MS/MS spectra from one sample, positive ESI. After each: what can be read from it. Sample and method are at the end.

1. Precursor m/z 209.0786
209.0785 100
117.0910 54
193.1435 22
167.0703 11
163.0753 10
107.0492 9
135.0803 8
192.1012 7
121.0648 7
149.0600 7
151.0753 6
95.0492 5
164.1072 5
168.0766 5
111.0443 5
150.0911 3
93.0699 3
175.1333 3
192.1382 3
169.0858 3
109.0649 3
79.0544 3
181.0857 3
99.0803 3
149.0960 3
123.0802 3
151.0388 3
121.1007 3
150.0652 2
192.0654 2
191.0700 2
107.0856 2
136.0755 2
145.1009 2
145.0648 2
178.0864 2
Likely formula C9H14O4 ([M+Na]+, ion C9H14NaO4+). Confidence 0.94. Observed at 3.4 min.
Peaks: 209.0785 = C9H14NaO4+ (precursor); 169.0858 = C9H13O3+ (loss of HNaO); 167.0703 = C9H11O3+ (loss of H3NaO); 151.0753 = C9H11O2+ (loss of H3NaO2); 149.0600 = C9H9O2+ (loss of H5NaO2); 135.0803 = C9H11O+ (loss of H3NaO3); 123.0802 = C8H11O+ (loss of CH3NaO3); 121.0648 = C8H9O+ (loss of CH5NaO3); 117.0910 = C6H13O2+ (loss of C3HNaO2); 111.0443 = C6H7O2+ (loss of C3H7NaO2); 109.0649 = C7H9O+; 107.0856 = C8H11+; 107.0492 = C7H7O+; 99.0803 = C6H11O+; 95.0492 = C6H7O+; 93.0699 = C7H9+; 79.0544 = C6H7+

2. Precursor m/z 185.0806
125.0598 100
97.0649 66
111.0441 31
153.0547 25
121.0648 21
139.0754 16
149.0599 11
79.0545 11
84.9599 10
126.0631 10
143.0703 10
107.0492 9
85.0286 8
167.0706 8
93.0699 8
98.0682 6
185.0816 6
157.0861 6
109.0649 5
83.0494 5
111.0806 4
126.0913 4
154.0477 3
The ion is C9H13O4+. Confidence 1.00. Observed at 3.4 min.
Peaks: 185.0816 = C9H13O4+ (precursor); 167.0706 = C9H11O3+ (loss of H2O); 157.0861 = C8H13O3+ (loss of CO); 153.0547 = C8H9O3+ (loss of CH4O); 149.0599 = C9H9O2+ (loss of 2 H2O); 143.0703 = C7H11O3+ (loss of C2H2O); 139.0754 = C8H11O2+ (loss of CH2O2); 125.0598 = C7H9O2+ (loss of C2H4O2); 121.0648 = C8H9O+ (loss of CH2O2 + H2O); 111.0441 = C6H7O2+ (loss of C3H6O2); 109.0649 = C7H9O+ (loss of C2H4O3); 107.0492 = C7H7O+ (loss of C2H6O3); 97.0649 = C6H9O+ (loss of C3H4O3); 93.0699 = C7H9+ (loss of C2H4O4); 85.0286 = C4H5O2+; 83.0494 = C5H7O+; 79.0545 = C6H7+

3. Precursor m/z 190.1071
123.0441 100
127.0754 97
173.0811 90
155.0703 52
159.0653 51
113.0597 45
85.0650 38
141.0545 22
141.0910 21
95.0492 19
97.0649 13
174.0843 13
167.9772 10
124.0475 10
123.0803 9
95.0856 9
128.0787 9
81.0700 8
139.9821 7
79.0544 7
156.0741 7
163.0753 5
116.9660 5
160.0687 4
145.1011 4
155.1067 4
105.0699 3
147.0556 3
Likely formula C8H12O4 ([M+NH4]+, ion C8H16NO4+). Confidence 0.94. Observed at 3.5 min.
Peaks: 173.0811 = C8H13O4+ (loss of NH3); 159.0653 = C7H11O4+ (loss of CH5N); 155.0703 = C8H11O3+ (loss of H2O + NH3); 141.0545 = C7H9O3+ (loss of CH7NO); 127.0754 = C7H11O2+ (loss of CH5NO2); 123.0441 = C7H7O2+ (loss of CH9NO2); 113.0597 = C6H9O2+ (loss of C2H7NO2); 97.0649 = C6H9O+ (loss of C2H7NO3); 95.0856 = C7H11+ (loss of CH5NO4); 95.0492 = C6H7O+ (loss of C2H9NO3); 85.0650 = C5H9O+; 81.0700 = C6H9+; 79.0544 = C6H7+
Chance of each structure for C8H12O4 [M+NH4]+: methyl 5,5-dimethyl-2-oxooxolane-3-carboxylate, COC(=O)C1CC(C)(C)OC1=O (13%); methyl (2R,3R)-2,3-dimethyl-5-oxooxolane-2-carboxylate, COC(=O)C1(C)OC(=O)CC1C (3%); something else (84%)

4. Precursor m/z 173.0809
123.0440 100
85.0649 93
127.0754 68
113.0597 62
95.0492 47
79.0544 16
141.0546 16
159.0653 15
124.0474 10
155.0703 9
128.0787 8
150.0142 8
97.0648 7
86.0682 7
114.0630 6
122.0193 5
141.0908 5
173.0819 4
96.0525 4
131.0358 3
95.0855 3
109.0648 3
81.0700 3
The ion is C8H13O4+. Confidence 1.00. Observed at 3.5 min.
Peaks: 173.0819 = C8H13O4+ (precursor); 159.0653 = C7H11O4+ (loss of CH2); 155.0703 = C8H11O3+ (loss of H2O); 141.0546 = C7H9O3+ (loss of CH4O); 127.0754 = C7H11O2+ (loss of CH2O2); 123.0440 = C7H7O2+ (loss of CH6O2); 113.0597 = C6H9O2+ (loss of C2H4O2); 97.0648 = C6H9O+ (loss of C2H4O3); 95.0492 = C6H7O+ (loss of C2H6O3); 85.0649 = C5H9O+ (loss of C3H4O3); 79.0544 = C6H7+ (loss of C2H6O4)

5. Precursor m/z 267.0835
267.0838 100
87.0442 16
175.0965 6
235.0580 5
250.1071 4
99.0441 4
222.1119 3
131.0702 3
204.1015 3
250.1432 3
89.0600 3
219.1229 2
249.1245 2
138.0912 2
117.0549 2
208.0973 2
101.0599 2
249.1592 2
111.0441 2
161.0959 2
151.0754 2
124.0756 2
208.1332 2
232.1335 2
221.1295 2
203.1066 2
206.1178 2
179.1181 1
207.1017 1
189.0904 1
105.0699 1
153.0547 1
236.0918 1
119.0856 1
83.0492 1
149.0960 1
Likely formula C11H16O6 ([M+Na]+, ion C11H16NaO6+). Confidence 0.95. Observed at 3.5 min.
Peaks: 267.0838 = C11H16NaO6+ (precursor); 235.0580 = C10H12NaO5+ (loss of CH4O); 175.0965 = C8H15O4+ (loss of C3HNaO2); 153.0547 = C8H9O3+; 151.0754 = C9H11O2+; 149.0960 = C10H13O+; 131.0702 = C6H11O3+; 119.0856 = C9H11+; 117.0549 = C5H9O3+; 111.0441 = C6H7O2+; 105.0699 = C8H9+; 101.0599 = C5H9O2+; 99.0441 = C5H7O2+; 89.0600 = C4H9O2+; 87.0442 = C4H7O2+; 83.0492 = C5H7O+

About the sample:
Source given for the study: environmental samples
Instrument: Q Exactive
Study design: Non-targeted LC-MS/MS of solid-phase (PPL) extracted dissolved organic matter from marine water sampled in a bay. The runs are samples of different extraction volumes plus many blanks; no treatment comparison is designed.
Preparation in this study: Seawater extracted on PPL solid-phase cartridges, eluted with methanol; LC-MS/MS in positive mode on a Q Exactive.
Material: seawater dissolved organic matter
Extract: PPL solid-phase extraction
Method: positive mode
Project: Marine DOM Hawaii K-Bay Survey
